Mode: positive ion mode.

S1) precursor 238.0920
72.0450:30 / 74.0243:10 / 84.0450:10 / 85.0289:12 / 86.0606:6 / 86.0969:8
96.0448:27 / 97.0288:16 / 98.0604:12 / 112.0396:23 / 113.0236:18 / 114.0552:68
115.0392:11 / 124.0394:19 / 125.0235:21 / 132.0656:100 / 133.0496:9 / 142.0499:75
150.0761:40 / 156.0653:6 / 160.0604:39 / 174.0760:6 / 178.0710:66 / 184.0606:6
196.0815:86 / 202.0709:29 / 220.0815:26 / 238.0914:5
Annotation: Likely formula C8H15NO7 ([M+H]+, ion C8H16NO7+). Likely class: Carboxylic acids and derivatives. Retention time: 1.9 min.
Ranked candidates for C8H15NO7 [M+H]+: N-acetyl-glucosaminic acid, CC(=O)NC(C(=O)O)C(O)C(O)C(O)CO 0.27 | CC(=O)OC(C(N)C(=O)O)C(O)C(O)CO (in silico) 0.04 | CC(=O)OC(C(O)CO)C(O)C(N)C(=O)O (in silico) 0.04 | other 0.65
Peak assignments: 238.0914 C8H16NO7+ precursor | 220.0815 C8H14NO6+ | 202.0709 C8H12NO5+ | 196.0815 C6H14NO6+ | 184.0606 C8H10NO4+ | 178.0710 C6H12NO5+ | 174.0760 C7H12NO4+ | 160.0604 C6H10NO4+ | 156.0653 C7H10NO3+ | 150.0761 C5H12NO4+ | 142.0499 C6H8NO3+ | 133.0496 C5H9O4+ | 132.0656 C5H10NO3+ | 125.0235 C6H5O3+ | 124.0394 C6H6NO2+ | 115.0392 C5H7O3+ | 114.0552 C5H8NO2+ | 113.0236 C5H5O3+ | 112.0396 C5H6NO2+ | 98.0604 C5H8NO+ | 97.0288 C5H5O2+ | 96.0448 C5H6NO+ | 86.0969 C5H12N+ | 86.0606 C4H8NO+ | 85.0289 C4H5O2+ | 84.0450 C4H6NO+ | 74.0243 C2H4NO2+ | 72.0450 C3H6NO+

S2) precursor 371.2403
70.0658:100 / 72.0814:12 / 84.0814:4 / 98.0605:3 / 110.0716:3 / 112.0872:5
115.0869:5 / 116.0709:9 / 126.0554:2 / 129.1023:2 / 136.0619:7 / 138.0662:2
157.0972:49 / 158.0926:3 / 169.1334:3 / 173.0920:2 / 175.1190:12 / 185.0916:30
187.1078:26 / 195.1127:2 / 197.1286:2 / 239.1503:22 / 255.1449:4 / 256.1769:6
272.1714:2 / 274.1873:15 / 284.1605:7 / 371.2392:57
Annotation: Likely formula C16H30N6O4 ([M+H]+, ion C16H31N6O4+). Retention time: 1.8 min.
Peak assignments: 371.2392 C16H31N6O4+ precursor | 284.1605 C13H22N3O4+ | 274.1873 C11H24N5O3+ | 256.1769 C11H22N5O2+ | 255.1449 C11H19N4O3+ | 239.1503 C11H19N4O2+ | 187.1078 C8H15N2O3+ | 185.0916 C8H13N2O3+ | 175.1190 C6H15N4O2+ | 157.0972 C7H13N2O2+ | 136.0619 C5H6N5+ | 116.0709 C5H10NO2+ | 115.0869 C5H11N2O+ | 112.0872 C5H10N3+ | 84.0814 C5H10N+ | 72.0814 C4H10N+ | 70.0658 C4H8N+

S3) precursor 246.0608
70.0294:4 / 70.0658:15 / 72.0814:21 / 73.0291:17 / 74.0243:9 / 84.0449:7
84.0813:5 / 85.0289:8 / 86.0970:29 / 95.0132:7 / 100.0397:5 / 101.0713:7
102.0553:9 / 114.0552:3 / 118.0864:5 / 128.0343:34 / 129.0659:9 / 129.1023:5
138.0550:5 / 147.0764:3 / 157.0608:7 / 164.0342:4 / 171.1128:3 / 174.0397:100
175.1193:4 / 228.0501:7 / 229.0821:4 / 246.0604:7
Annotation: Composition C9H12NO7+; not identified further. Retention time: 1.9 min.
Peak assignments: 246.0604 C9H12NO7+ precursor | 228.0501 C9H10NO6+ | 174.0397 C6H8NO5+ | 138.0550 C7H8NO2+ | 128.0343 C5H6NO3+ | 102.0553 C4H8NO2+ | 100.0397 C4H6NO2+ | 95.0132 C5H3O2+ | 85.0289 C4H5O2+ | 84.0813 C5H10N+ | 84.0449 C4H6NO+ | 74.0243 C2H4NO2+ | 73.0291 C3H5O2+ | 70.0658 C4H8N+

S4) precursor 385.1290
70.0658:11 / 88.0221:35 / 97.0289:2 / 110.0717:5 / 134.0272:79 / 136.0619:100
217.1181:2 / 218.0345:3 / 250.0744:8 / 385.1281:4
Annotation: [M+H]+, C14H20N6O5S, Nc1ncnc2c1ncn2C1OC(CSCCC(N)C(=O)O)C(O)C1O, S-adenosylhomocysteine [level 2]. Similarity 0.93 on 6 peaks. Retention time: 1.9 min.
Peak assignments: 385.1281 C14H21N6O5S+ precursor | 250.0744 C9H16NO5S+ | 136.0619 C5H6N5+ protonated adenine | 134.0272 C4H8NO2S+ | 97.0289 C5H5O2+ | 88.0221 C3H6NS+

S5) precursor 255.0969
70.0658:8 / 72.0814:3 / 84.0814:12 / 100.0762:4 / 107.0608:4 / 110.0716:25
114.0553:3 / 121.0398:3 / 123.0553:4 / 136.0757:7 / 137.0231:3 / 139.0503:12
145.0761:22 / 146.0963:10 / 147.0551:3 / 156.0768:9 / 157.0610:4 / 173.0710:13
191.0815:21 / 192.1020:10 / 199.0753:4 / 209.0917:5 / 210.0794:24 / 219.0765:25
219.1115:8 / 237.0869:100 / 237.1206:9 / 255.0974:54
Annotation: Composition C11H15N2O5+; not identified further. Retention time: 1.9 min.
Peak assignments: 255.0974 C11H15N2O5+ precursor | 237.0869 C11H13N2O4+ | 219.0765 C11H11N2O3+ | 209.0917 C10H13N2O3+ | 191.0815 C10H11N2O2+ | 173.0710 C10H9N2O+ | 157.0610 C6H9N2O3+ | 146.0963 C10H12N+ | 145.0761 C9H9N2+ | 139.0503 C6H7N2O2+ | 136.0757 C8H10NO+ | 123.0553 C6H7N2O+ | 84.0814 C5H10N+ | 70.0658 C4H8N+

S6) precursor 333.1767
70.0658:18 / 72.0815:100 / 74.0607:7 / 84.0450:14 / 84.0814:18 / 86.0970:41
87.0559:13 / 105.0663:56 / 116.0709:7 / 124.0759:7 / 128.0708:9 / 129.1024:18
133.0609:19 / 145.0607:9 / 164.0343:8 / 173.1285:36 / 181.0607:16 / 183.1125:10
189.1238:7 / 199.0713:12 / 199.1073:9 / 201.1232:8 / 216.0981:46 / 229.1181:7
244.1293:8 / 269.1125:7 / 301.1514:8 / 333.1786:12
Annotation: Likely formula C13H24N4O6 ([M+H]+, ion C13H25N4O6+). Retention time: 1.8 min.
Peak assignments: 333.1786 C13H25N4O6+ precursor | 301.1514 C12H21N4O5+ | 244.1293 C10H18N3O4+ | 229.1181 C10H17N2O4+ | 216.0981 C8H14N3O4+ | 201.1232 C9H17N2O3+ | 199.1073 C9H15N2O3+ | 199.0713 C8H11N2O4+ | 189.1238 C8H17N2O3+ | 183.1125 C9H15N2O2+ | 181.0607 C8H9N2O3+ | 173.1285 C8H17N2O2+ | 164.0343 C8H6NO3+ | 145.0607 C5H9N2O3+ | 133.0609 C4H9N2O3+ | 129.1024 C6H13N2O+ | 128.0708 C6H10NO2+ | 124.0759 C7H10NO+ | 116.0709 C5H10NO2+ | 105.0663 C3H9N2O2+ | 87.0559 C3H7N2O+ | 86.0970 C5H12N+ | 84.0814 C5H10N+ | 84.0450 C4H6NO+ | 74.0607 C3H8NO+ | 72.0815 C4H10N+ | 70.0658 C4H8N+

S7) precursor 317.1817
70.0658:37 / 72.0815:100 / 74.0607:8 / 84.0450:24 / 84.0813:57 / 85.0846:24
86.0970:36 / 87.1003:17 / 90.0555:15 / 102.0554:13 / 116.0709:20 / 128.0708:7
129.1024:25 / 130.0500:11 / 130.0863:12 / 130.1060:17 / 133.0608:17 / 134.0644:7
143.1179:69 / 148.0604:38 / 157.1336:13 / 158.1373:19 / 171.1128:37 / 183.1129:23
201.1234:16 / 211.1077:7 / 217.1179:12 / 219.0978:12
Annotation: Best ion formula, uncertain: C13H25N4O5+. Retention time: 1.8 min.
Peak assignments: 219.0978 C8H15N2O5+ | 217.1179 C9H17N2O4+ | 211.1077 C10H15N2O3+ | 201.1234 C9H17N2O3+ | 183.1129 C9H15N2O2+ | 171.1128 C8H15N2O2+ | 157.1336 C8H17N2O+ | 148.0604 C5H10NO4+ | 143.1179 C7H15N2O+ | 133.0608 C4H9N2O3+ | 130.0863 C6H12NO2+ | 130.0500 C5H8NO3+ | 129.1024 C6H13N2O+ | 128.0708 C6H10NO2+ | 116.0709 C5H10NO2+ | 102.0554 C4H8NO2+ | 90.0555 C3H8NO2+ | 86.0970 C5H12N+ | 84.0813 C5H10N+ | 84.0450 C4H6NO+ | 74.0607 C3H8NO+ | 72.0815 C4H10N+ | 70.0658 C4H8N+

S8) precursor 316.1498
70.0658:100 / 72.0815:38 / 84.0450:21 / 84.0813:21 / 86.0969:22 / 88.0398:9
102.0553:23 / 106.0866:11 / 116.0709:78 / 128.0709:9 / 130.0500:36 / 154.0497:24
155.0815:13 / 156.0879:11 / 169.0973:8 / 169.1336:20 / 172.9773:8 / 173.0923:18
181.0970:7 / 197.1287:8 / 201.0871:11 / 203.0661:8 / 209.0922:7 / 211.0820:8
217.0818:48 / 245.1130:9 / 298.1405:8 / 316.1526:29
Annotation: Likely formula C13H21N3O6 ([M+H]+, ion C13H22N3O6+). Retention time: 1.9 min.
Peak assignments: 316.1526 C13H22N3O6+ precursor | 298.1405 C13H20N3O5+ | 245.1130 C10H17N2O5+ | 217.0818 C8H13N2O5+ | 209.0922 C10H13N2O3+ | 203.0661 C7H11N2O5+ | 201.0871 C8H13N2O4+ | 197.1287 C10H17N2O2+ | 181.0970 C9H13N2O2+ | 173.0923 C7H13N2O3+ | 169.1336 C9H17N2O+ | 169.0973 C8H13N2O2+ | 155.0815 C7H11N2O2+ | 154.0497 C7H8NO3+ | 130.0500 C5H8NO3+ | 128.0709 C6H10NO2+ | 116.0709 C5H10NO2+ | 106.0866 C4H12NO2+ | 102.0553 C4H8NO2+ | 88.0398 C3H6NO2+ | 86.0969 C5H12N+ | 84.0813 C5H10N+ | 84.0450 C4H6NO+ | 72.0815 C4H10N+ | 70.0658 C4H8N+

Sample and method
Source: Streptomyces clavuligerus
MS platform: Q Exactive
Study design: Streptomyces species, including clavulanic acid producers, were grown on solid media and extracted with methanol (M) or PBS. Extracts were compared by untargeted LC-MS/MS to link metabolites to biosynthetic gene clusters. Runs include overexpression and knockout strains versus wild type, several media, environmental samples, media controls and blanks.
Run details: genotype: nocE overexpression; extract: methanol
Data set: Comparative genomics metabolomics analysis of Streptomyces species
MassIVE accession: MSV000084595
